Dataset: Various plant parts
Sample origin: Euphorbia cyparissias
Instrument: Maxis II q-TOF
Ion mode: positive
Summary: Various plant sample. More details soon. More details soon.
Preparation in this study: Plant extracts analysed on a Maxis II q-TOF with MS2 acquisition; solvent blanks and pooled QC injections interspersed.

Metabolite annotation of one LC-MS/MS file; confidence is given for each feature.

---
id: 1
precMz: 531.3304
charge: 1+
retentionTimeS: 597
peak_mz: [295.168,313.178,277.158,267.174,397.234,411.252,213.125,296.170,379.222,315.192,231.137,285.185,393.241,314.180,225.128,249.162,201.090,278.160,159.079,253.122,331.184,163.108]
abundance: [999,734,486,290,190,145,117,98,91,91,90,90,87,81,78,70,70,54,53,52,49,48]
ion: ["C20H23O2+","C20H25O3+","C20H21O+","C19H23O+",null,"C26H35O4+",null,null,null,null,"C15H19O2+","C19H25O2+",null,null,"C16H17O+","C19H21+","C13H13O2+",null,"C11H11O+","C17H17O2+",null,null]
Annotation: The ion is C31H47O7+. Estimated probability 0.97.

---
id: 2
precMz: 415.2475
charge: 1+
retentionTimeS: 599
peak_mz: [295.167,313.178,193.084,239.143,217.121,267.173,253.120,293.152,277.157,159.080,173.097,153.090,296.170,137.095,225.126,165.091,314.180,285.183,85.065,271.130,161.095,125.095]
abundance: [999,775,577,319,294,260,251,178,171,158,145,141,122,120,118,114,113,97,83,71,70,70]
ion: ["C20H23O2+","C20H25O3+",null,"C17H19O+","C14H17O2+","C19H23O+",null,null,null,"C11H11O+","C12H13O+",null,null,"C9H13O+","C16H17O+","C10H13O2+",null,"C19H25O2+","C5H9O+",null,"C11H13O+","C8H13O+"]
Annotation: The ion is C25H35O5+. Likely class: Prenol lipids. Estimated probability 0.98.

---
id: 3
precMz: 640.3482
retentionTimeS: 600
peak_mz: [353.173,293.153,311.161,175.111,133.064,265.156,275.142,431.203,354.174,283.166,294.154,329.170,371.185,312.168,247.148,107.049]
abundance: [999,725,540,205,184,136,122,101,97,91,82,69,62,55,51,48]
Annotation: No annotation.

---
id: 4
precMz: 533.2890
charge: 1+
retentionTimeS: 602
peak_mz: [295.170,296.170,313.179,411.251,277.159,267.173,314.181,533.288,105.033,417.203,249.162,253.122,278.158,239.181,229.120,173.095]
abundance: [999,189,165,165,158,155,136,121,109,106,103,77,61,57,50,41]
ion: ["C20H23O2+",null,"C20H25O3+","C26H35O4+","C20H21O+","C19H23O+",null,"precursor","C7H5O+","C27H29O4+","C19H21+","C17H17O2+",null,"C18H23+",null,"C12H13O+"]
Annotation: The ion is C33H41O6+. Estimated probability 0.98.

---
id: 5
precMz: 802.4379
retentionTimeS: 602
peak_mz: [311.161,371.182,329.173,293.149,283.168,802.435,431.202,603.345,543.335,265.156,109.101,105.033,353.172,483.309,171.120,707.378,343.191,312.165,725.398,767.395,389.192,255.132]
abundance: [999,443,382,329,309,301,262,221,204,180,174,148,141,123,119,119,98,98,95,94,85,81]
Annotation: No confident match or formula.

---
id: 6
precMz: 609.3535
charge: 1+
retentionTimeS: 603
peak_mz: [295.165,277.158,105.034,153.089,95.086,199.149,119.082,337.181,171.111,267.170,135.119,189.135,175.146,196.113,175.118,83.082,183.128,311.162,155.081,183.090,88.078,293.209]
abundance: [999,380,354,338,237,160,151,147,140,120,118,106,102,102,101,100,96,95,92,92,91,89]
ion: ["C15H23N2O4+","C20H21O+","C7H5O+",null,"C7H11+","C15H19+","C4H11N2O2+","C22H25O3+",null,"C14H23N2O3+",null,null,null,"C14H14N+",null,null,null,null,"C7H11N2O2+",null,null,null]
Annotation: The ion is C35H49N2O7+. This ion alone may not settle the call. Estimated probability 0.96.

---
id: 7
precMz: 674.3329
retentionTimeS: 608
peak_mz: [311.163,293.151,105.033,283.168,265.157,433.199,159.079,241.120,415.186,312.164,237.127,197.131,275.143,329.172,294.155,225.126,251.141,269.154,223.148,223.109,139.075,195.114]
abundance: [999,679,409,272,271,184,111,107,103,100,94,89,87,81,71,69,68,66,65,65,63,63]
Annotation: No confident match or formula.

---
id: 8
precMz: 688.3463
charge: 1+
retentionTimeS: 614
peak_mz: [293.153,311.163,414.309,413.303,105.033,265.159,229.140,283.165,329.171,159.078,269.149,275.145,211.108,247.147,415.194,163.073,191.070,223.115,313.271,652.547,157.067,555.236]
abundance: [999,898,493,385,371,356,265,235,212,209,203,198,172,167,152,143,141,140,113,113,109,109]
ion: ["C20H21O2+","C20H23O3+",null,"C27H41O3+","C7H5O+","C19H21O+",null,null,null,null,null,"C20H19O+",null,"C19H19+","C20H31O9+",null,"C11H11O3+",null,"C19H37O3+",null,null,"C34H35O7+"]
Annotation: The ion is C40H50NO9+. Estimated probability 0.90.

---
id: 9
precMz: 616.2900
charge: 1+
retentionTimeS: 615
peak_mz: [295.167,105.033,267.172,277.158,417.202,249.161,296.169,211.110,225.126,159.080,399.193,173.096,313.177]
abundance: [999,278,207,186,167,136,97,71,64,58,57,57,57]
ion: ["C20H23O2+","C7H5O+",null,"C20H21O+",null,null,null,"C15H15O+","C16H17O+","C11H11O+","C27H27O3+","C12H13O+",null]
Annotation: Likely formula C36H38O8 ([M+NH4]+, ion C36H42NO8+). Estimated probability 0.98.

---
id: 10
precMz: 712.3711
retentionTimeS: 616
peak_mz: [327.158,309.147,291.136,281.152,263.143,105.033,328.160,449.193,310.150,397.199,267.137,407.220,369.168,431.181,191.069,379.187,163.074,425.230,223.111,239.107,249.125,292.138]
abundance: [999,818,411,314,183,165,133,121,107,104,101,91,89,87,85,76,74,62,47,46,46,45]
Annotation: Unassigned.

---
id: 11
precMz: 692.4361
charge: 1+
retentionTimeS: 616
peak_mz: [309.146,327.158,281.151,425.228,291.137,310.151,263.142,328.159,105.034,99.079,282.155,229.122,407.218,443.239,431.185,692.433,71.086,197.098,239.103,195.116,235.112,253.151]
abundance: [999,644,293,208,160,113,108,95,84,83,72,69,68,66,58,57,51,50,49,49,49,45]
ion: ["C20H21O3+","C20H23O4+","C19H21O2+",null,"C20H19O2+",null,"C19H19O+",null,"C7H5O+",null,null,"C15H17O2+",null,"C26H35O6+",null,"precursor","C5H11+",null,null,"C15H15+","C17H15O+",null]
Annotation: The ion is C38H62NO10+. Likely class: Prenol lipids. Estimated probability 0.98.

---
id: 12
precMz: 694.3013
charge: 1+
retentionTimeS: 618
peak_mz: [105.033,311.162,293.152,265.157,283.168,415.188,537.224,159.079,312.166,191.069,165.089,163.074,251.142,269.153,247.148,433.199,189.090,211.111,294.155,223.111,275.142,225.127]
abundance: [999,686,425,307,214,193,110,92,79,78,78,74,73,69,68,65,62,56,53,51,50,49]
ion: ["C7H5O+","C20H23O3+","C20H21O2+","C19H21O+","C19H23O2+","C27H27O4+","C34H33O6+","C11H11O+",null,"C11H11O3+",null,"C10H11O2+","C18H19O+","C18H21O2+","C19H19+","C27H29O5+","C12H13O2+","C15H15O+",null,"C16H15O+","C20H19O+","C16H17O+"]
Annotation: Likely formula C41H40O9 ([M+NH4]+, ion C41H44NO9+). Likely class: Prenol lipids. Estimated probability 0.99.
Candidates for C41H40O9 [M+NH4]+, with the chance of each: CC1=CC2C(O)(CC(COC(=O)c3ccccc3)=CC3C4C(C)(C)C4(OC(=O)c4ccccc4)C(OC(=O)c4ccccc4)C(C)C32O)C1=O 0.21; CC1=CC2C(=O)C3(C=C(C)C(OC(=O)c4ccccc4)C3(O)C1O)C(C)CC1(OC(=O)c3ccccc3)C2C1(C)COC(=O)c1ccccc1 0.05; none of these 0.74

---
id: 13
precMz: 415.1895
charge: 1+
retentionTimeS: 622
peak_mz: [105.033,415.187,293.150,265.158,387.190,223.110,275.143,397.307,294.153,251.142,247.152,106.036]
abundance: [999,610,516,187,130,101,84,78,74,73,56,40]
ion: ["C7H5O+","precursor",null,"C19H21O+",null,null,"C20H19O+",null,null,"C18H19O+",null,null]
Annotation: The ion is C27H27O4+. This ion alone may not settle the call. Estimated probability 0.92.

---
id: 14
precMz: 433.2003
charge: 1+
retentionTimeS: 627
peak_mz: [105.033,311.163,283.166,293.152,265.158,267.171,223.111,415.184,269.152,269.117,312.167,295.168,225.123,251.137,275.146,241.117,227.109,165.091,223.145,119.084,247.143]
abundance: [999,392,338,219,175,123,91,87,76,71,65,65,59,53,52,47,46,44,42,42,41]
ion: ["C7H5O+","C20H23O3+",null,"C20H21O2+","C19H21O+",null,"C16H15O+",null,"C18H21O2+","C17H17O3+",null,"C20H23O2+",null,null,null,null,null,"C10H13O2+",null,null,null]
Annotation: The ion is C27H29O5+. Estimated probability 0.99.

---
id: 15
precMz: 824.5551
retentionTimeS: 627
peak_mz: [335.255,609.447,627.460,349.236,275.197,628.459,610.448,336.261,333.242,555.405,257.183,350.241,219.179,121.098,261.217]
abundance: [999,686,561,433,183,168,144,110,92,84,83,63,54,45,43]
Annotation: No confident match or formula.

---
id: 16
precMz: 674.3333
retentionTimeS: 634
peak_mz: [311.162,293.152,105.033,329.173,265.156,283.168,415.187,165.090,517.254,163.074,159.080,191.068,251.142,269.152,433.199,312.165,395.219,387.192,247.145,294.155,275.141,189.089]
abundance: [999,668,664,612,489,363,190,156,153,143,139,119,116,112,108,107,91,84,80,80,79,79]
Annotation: Unknown.

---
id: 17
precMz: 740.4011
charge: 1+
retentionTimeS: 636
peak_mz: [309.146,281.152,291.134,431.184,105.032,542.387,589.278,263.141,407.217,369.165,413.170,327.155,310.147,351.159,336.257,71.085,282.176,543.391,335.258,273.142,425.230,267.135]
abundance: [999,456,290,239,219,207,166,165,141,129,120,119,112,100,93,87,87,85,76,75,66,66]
ion: ["C20H21O3+","C19H21O2+",null,"C27H27O5+",null,"C33H52NO5+",null,null,null,"C29H21+","C19H27NO9+•",null,null,"C22H23O4+",null,"C5H11+",null,null,"C21H35O3+",null,"C26H33O5+",null]
Annotation: The ion is C41H58NO11+. Likely class: Prenol lipids. Estimated probability 0.99.

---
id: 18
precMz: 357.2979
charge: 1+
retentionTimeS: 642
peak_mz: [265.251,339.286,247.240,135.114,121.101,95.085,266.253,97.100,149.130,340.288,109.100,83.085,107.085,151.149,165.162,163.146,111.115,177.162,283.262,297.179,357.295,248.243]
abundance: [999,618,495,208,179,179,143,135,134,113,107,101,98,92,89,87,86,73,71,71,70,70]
ion: ["C18H33O+",null,"C18H31+",null,"C9H13+","C7H11+",null,null,null,null,"C8H13+","C6H11+","C8H11+",null,null,null,null,null,"C18H35O2+",null,null,null]
Annotation: Ion formula probably C21H41O4+. This ion alone may not settle the call. Estimated probability 0.82.

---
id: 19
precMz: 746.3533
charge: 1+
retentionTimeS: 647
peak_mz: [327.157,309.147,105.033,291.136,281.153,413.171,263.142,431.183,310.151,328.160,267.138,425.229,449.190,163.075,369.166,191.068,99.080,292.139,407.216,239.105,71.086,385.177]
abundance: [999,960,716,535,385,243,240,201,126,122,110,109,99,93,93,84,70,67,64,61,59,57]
ion: ["C20H23O4+","C20H21O3+","C7H5O+","C20H19O2+","C19H21O2+","C19H27NO9+•","C19H19O+","C27H27O5+",null,null,"C18H19O2+","C26H33O5+",null,"C10H11O2+","C29H21+",null,"C6H11O+",null,null,"C16H15O2+","C5H11+",null]
Annotation: The ion is C42H52NO11+. Estimated probability 0.99.

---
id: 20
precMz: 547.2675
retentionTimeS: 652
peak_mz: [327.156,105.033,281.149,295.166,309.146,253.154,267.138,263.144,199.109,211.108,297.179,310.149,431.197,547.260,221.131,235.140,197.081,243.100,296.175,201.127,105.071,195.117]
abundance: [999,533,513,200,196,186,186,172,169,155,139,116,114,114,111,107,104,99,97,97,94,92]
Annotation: Unknown.
